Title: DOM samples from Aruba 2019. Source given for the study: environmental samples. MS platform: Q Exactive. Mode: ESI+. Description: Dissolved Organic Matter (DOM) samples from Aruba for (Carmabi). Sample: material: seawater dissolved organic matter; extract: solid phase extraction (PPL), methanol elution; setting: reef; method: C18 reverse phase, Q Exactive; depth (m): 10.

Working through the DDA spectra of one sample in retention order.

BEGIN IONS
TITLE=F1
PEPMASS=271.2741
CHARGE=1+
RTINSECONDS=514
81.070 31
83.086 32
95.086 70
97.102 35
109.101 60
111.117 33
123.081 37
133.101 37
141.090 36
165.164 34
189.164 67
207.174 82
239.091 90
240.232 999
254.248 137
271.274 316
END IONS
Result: C16H35N2O+; most likely C16H34N2O as [M+H]+. No structure assigned. Estimated probability 0.98.
Annotated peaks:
  95.086: C7H11+
  109.101: C8H13+
  240.232: C15H30NO+ (CH5N lost)
  254.248: C16H32NO+ (NH3 lost)
  271.274: C16H35N2O+ precursor

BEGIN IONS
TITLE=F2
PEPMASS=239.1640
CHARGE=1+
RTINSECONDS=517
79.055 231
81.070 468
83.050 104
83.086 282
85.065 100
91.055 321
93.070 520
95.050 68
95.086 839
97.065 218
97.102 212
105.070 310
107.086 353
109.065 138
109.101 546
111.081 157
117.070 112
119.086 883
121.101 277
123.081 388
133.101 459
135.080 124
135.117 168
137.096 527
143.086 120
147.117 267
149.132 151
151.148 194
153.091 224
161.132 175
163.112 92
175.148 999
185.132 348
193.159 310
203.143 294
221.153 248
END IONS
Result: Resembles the [M+H-H2O]+ spectrum of Brassylic acid (O=C(O)CCCCCCCCCCCC(=O)O, m/z 227.1642); the precursor differs by +C. That gives C14H23O3+. Treat the relationship as a lead only.
Annotated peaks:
  79.055: C6H7+
  81.070: C6H9+
  83.050: C5H7O+
  83.086: C6H11+
  85.065: C5H9O+
  91.055: C7H7+
  93.070: C7H9+
  95.050: C6H7O+
  95.086: C7H11+
  97.065: C6H9O+
  97.102: C7H13+
  105.070: C8H9+
  107.086: C8H11+
  109.065: C7H9O+
  109.101: C8H13+
  111.081: C7H11O+
  117.070: C9H9+
  119.086: C9H11+
  121.101: C9H13+
  123.081: C8H11O+
  133.101: C10H13+
  135.117: C10H15+
  137.096: C9H13O+
  143.086: C11H11+ (C3H12O3 lost)
  147.117: C11H15+ (C3H8O3 lost)
  149.132: C11H17+ (C3H6O3 lost)
  161.132: C12H17+ (C2H6O3 lost)
  175.148: C13H19+ (CH2O2 + H2O lost)
  185.132: C14H17+ (3 H2O lost)
  193.159: C13H21O+ (CH2O2 lost)
  203.143: C14H19O+ (2 H2O lost)
  221.153: C14H21O2+ (H2O lost)

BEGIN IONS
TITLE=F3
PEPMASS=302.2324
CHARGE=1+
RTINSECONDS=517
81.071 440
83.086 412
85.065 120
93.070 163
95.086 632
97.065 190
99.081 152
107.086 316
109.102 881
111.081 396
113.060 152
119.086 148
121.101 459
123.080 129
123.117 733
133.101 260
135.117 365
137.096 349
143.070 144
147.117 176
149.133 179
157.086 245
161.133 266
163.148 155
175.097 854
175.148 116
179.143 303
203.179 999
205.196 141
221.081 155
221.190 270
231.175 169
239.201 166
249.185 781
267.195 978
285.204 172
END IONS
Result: C16H32NO4+; most likely C16H28O4 as [M+NH4]+. No structure assigned. Estimated probability 0.88.
Annotated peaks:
  81.071: C6H9+
  83.086: C6H11+
  85.065: C5H9O+
  93.070: C7H9+
  95.086: C7H11+
  97.065: C6H9O+
  99.081: C6H11O+
  107.086: C8H11+
  109.102: C8H13+
  111.081: C7H11O+
  113.060: C6H9O2+
  119.086: C9H11+
  121.101: C9H13+
  123.080: C8H11O+
  123.117: C9H15+
  133.101: C10H13+
  135.117: C10H15+
  137.096: C9H13O+
  143.070: C7H11O3+
  147.117: C11H15+
  149.133: C11H17+
  157.086: C8H13O3+
  161.133: C12H17+
  163.148: C12H19+
  175.097: C8H15O4+
  175.148: C13H19+
  203.179: C15H23+ (CH9NO4 lost)
  205.196: C15H25+ (CH7NO4 lost)
  221.190: C15H25O+ (CH7NO3 lost)
  231.175: C16H23O+ (H9NO3 lost)
  239.201: C15H27O2+ (CH5NO2 lost)
  249.185: C16H25O2+ (2 H2O + NH3 lost)
  267.195: C16H27O3+ (H2O + NH3 lost)

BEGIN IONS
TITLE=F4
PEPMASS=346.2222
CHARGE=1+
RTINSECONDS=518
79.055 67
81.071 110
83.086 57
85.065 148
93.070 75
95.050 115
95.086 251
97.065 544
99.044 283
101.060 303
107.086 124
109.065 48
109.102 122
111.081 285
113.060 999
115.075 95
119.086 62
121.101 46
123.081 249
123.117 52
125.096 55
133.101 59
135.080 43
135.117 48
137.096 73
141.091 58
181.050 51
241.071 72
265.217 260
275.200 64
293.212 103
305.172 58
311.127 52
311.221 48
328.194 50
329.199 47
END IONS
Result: Composition C17H32NO6+; not identified further. Estimated probability 0.97.
Annotated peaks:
  79.055: C6H7+
  81.071: C6H9+
  83.086: C6H11+
  85.065: C5H9O+
  93.070: C7H9+
  95.050: C6H7O+
  95.086: C7H11+
  97.065: C6H9O+
  99.044: C5H7O2+
  101.060: C5H9O2+
  107.086: C8H11+
  109.065: C7H9O+
  109.102: C8H13+
  111.081: C7H11O+
  113.060: C6H9O2+
  115.075: C6H11O2+
  119.086: C9H11+
  121.101: C9H13+
  123.081: C8H11O+
  123.117: C9H15+
  125.096: C8H13O+
  133.101: C10H13+
  135.080: C9H11O+
  135.117: C10H15+
  137.096: C9H13O+
  141.091: C8H13O2+
  181.050: C9H9O4+

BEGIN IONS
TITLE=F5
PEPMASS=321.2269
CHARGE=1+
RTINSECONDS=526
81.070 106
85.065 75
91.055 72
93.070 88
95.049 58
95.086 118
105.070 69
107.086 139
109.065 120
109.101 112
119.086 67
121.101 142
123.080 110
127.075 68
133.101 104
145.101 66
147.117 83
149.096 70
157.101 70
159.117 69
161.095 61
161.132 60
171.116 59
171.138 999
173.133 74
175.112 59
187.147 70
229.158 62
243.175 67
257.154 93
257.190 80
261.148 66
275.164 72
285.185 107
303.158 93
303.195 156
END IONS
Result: C16H33O6+; most likely C16H32O6 as [M+H]+. No structure assigned. Estimated probability 0.96.
Annotated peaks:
  81.070: C6H9+
  85.065: C5H9O+
  91.055: C7H7+
  93.070: C7H9+
  95.049: C6H7O+
  95.086: C7H11+
  105.070: C8H9+
  107.086: C8H11+
  109.065: C7H9O+
  109.101: C8H13+
  119.086: C9H11+
  121.101: C9H13+
  123.080: C8H11O+
  127.075: C7H11O2+
  133.101: C10H13+
  145.101: C11H13+
  147.117: C11H15+
  149.096: C10H13O+
  157.101: C12H13+
  159.117: C12H15+
  161.095: C11H13O+
  161.132: C12H17+
  171.116: C13H15+
  171.138: C10H19O2+
  173.133: C13H17+
  175.112: C12H15O+
Structure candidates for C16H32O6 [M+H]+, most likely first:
  0.24 2-[2-[2-(2-hydroxyethoxy)ethoxy]ethoxy]ethyl octanoate, CCCCCCCC(=O)OCCOCCOCCOCCO
  0.76 other

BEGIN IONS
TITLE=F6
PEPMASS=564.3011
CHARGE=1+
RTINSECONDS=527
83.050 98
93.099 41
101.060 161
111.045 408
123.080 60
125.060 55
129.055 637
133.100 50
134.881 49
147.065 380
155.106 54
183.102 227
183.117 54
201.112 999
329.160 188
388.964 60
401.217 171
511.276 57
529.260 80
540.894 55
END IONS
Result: C26H46NO12+; most likely C26H42O12 as [M+NH4]+. No structure assigned. Class: Carboxylic acids and derivatives. Estimated probability 0.97.
Annotated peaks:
  83.050: C5H7O+
  101.060: C5H9O2+
  111.045: C6H7O2+
  123.080: C8H11O+
  125.060: C7H9O2+
  129.055: C6H9O3+
  133.100: C10H13+
  147.065: C6H11O4+
  155.106: C9H15O2+
  183.102: C10H15O3+
  183.117: C14H15+
  201.112: C10H17O4+
  329.160: C16H25O7+
  401.217: C20H33O8+
  511.276: C23H43O12+ (C3H3N lost)
Structure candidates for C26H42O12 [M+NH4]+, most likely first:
  0.18 O=C(O)CCCCC(=O)OCCCCOC(=O)CCCCC(=O)OCCCCOC(=O)CCCCC(=O)O (in silico)
  0.82 other

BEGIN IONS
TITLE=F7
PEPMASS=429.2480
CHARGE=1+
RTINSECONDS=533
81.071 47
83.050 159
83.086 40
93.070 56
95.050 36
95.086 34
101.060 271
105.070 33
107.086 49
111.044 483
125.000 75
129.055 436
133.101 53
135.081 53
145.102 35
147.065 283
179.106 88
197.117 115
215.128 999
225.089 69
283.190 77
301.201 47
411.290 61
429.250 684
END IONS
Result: Composition C22H37O8+; not identified further. Estimated probability 0.99.
Annotated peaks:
  81.071: C6H9+
  83.050: C5H7O+
  93.070: C7H9+
  101.060: C5H9O2+
  107.086: C8H11+
  111.044: C6H7O2+
  129.055: C6H9O3+
  133.101: C10H13+
  135.081: C9H11O+
  147.065: C6H11O4+
  179.106: C11H15O2+
  197.117: C11H17O3+
  215.128: C11H19O4+
  283.190: C16H27O4+
  301.201: C16H29O5+
  429.250: C22H37O8+ precursor

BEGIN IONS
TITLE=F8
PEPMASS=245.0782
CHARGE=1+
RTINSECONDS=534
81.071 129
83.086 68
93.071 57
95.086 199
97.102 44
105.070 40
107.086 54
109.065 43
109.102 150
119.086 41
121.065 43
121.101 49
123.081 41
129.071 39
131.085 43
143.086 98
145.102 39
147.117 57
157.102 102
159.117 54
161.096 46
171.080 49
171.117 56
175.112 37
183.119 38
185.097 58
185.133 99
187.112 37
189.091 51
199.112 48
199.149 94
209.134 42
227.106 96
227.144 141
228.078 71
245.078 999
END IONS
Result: C12H14NaO4+; most likely C12H14O4 as [M+Na]+. No structure assigned. Estimated probability 0.90.
Annotated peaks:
  81.071: C6H9+
  83.086: C6H11+
  93.071: C7H9+
  95.086: C7H11+
  105.070: C8H9+
  107.086: C8H11+
  109.065: C7H9O+
  109.102: C8H13+
  119.086: C9H11+
  121.065: C8H9O+
  121.101: C9H13+
  123.081: C8H11O+
  129.071: C10H9+
  131.085: C10H11+
  143.086: C11H11+
  161.096: C11H13O+ (CHNaO3 lost)
  171.080: C12H11O+ (H3NaO3 lost)
  245.078: C12H14NaO4+ precursor

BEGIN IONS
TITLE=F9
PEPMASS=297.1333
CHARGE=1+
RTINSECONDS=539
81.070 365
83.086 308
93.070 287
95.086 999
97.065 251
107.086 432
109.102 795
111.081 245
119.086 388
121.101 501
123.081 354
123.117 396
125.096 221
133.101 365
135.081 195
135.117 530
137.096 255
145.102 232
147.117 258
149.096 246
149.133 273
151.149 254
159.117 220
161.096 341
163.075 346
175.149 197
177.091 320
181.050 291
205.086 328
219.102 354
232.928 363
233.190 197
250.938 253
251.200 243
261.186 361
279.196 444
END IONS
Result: C15H21O6+; most likely C15H20O6 as [M+H]+. No structure assigned. Estimated probability 0.91.
Annotated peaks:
  81.070: C6H9+
  83.086: C6H11+
  93.070: C7H9+
  95.086: C7H11+
  97.065: C6H9O+
  107.086: C8H11+
  109.102: C8H13+
  111.081: C7H11O+
  119.086: C9H11+
  121.101: C9H13+
  123.081: C8H11O+
  123.117: C9H15+
  125.096: C8H13O+
  133.101: C10H13+
  135.081: C9H11O+
  135.117: C10H15+
  137.096: C9H13O+
  145.102: C11H13+
  147.117: C11H15+
  149.096: C10H13O+
  149.133: C11H17+
  151.149: C11H19+
  159.117: C12H15+
  161.096: C11H13O+
  163.075: C10H11O2+
  175.149: C13H19+
  177.091: C11H13O2+
  181.050: C9H9O4+
  205.086: C12H13O3+ (C3H8O3 lost)
  219.102: C13H15O3+ (C2H6O3 lost)

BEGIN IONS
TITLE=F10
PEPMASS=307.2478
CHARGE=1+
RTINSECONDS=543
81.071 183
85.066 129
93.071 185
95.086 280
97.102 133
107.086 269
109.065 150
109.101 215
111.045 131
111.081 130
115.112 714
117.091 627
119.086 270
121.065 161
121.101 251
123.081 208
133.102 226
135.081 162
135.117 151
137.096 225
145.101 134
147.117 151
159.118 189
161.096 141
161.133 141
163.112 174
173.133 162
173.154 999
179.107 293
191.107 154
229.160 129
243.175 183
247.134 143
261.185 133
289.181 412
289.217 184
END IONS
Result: C16H35O5+; most likely C16H34O5 as [M+H]+. No structure assigned. Class: Organooxygen compounds. Estimated probability 0.97.
Annotated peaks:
  81.071: C6H9+
  85.066: C5H9O+
  93.071: C7H9+
  95.086: C7H11+
  97.102: C7H13+
  107.086: C8H11+
  109.065: C7H9O+
  109.101: C8H13+
  111.045: C6H7O2+
  111.081: C7H11O+
  115.112: C7H15O+
  117.091: C6H13O2+
  119.086: C9H11+
  121.065: C8H9O+
  121.101: C9H13+
  123.081: C8H11O+
  133.102: C10H13+
  135.081: C9H11O+
  135.117: C10H15+
  137.096: C9H13O+
  145.101: C11H13+
  147.117: C11H15+
  159.118: C12H15+
  161.133: C12H17+
  163.112: C11H15O+
  173.154: C10H21O2+
Structure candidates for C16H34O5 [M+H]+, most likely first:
  0.09 CCCCOCC(C)OCC(C)OCC(C)OCC(C)O
  0.03 2-[2-[2-(2-butoxypropoxy)propoxy]propoxy]propan-1-ol, CCCCOC(C)COC(C)COC(C)COC(C)CO
  0.88 other

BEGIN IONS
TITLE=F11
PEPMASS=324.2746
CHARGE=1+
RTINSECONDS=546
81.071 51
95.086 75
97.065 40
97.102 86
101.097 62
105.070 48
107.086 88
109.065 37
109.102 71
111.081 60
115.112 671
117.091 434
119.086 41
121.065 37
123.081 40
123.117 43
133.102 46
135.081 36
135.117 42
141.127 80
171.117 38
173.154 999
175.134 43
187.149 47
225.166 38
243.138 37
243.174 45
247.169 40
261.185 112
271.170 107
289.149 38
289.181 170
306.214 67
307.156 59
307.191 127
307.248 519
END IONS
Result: C16H38NO5+; most likely C16H34O5 as [M+NH4]+. No structure assigned. Class: Organooxygen compounds. Estimated probability 0.94.
Annotated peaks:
  81.071: C6H9+
  95.086: C7H11+
  97.065: C6H9O+
  97.102: C7H13+
  101.097: C6H13O+
  105.070: C8H9+
  107.086: C8H11+
  109.102: C8H13+
  111.081: C7H11O+
  115.112: C7H15O+
  117.091: C6H13O2+
  119.086: C9H11+
  123.081: C8H11O+
  123.117: C9H15+
  133.102: C10H13+
  135.117: C10H15+
  141.127: C9H17O+
  173.154: C10H21O2+
  175.134: C9H19O3+
  307.248: C16H35O5+ (NH3 lost)
Structure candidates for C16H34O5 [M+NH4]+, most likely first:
  0.45 CCCCOCC(C)OCC(C)OCC(C)OCC(C)O
  0.16 3-[3-[3-(3-butoxypropoxy)propoxy]propoxy]propan-1-ol, CCCCOCCCOCCCOCCCOCCCO
  0.04 2-[2-[2-(2-butoxypropoxy)propoxy]propoxy]propan-1-ol, CCCCOC(C)COC(C)COC(C)COC(C)CO
  0.35 other

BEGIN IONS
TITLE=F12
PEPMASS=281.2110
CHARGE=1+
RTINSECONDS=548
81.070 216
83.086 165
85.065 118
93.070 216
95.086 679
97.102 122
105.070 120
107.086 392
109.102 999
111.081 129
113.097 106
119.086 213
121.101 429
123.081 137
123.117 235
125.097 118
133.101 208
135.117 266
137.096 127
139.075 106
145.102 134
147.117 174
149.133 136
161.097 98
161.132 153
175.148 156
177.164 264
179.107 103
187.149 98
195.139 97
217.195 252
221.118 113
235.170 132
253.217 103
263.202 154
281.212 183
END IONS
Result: Composition C17H29O3+; not identified further. Estimated probability 0.99.
Annotated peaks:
  81.070: C6H9+
  83.086: C6H11+
  85.065: C5H9O+
  93.070: C7H9+
  95.086: C7H11+
  97.102: C7H13+
  105.070: C8H9+
  107.086: C8H11+
  109.102: C8H13+
  111.081: C7H11O+
  113.097: C7H13O+
  119.086: C9H11+
  121.101: C9H13+
  123.081: C8H11O+
  123.117: C9H15+
  125.097: C8H13O+
  133.101: C10H13+
  135.117: C10H15+
  137.096: C9H13O+
  139.075: C8H11O2+
  145.102: C11H13+
  147.117: C11H15+
  149.133: C11H17+
  161.132: C12H17+
  175.148: C13H19+
  177.164: C13H21+
  179.107: C11H15O2+
  187.149: C14H19+ (C3H10O3 lost)
  195.139: C12H19O2+ (C5H10O lost)
  217.195: C16H25+ (CH2O2 + H2O lost)
  235.170: C15H23O2+ (C2H6O lost)
  253.217: C16H29O2+ (CO lost)
  263.202: C17H27O2+ (H2O lost)
  281.212: C17H29O3+ precursor
